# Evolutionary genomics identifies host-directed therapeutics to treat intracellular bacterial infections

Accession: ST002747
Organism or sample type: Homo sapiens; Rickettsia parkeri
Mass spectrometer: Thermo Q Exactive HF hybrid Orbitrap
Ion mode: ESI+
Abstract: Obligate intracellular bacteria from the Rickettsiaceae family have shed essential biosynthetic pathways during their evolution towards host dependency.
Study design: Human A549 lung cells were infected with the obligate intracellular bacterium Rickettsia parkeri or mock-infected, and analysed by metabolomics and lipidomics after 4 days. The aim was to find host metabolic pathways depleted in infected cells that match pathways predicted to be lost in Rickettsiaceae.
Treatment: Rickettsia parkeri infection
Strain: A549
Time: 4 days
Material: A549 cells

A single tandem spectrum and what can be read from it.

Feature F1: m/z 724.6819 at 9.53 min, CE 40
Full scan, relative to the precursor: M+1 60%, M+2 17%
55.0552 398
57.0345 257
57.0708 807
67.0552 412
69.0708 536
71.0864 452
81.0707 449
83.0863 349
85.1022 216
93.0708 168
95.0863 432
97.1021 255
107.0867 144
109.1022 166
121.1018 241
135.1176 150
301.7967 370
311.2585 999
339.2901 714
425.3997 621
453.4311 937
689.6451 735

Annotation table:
F1 (724.6819): DG 42:1, C45H86O5, [M+NH4]+; diacylglycerol by its class-specific fragments. Sum composition; the individual chains are not resolved.
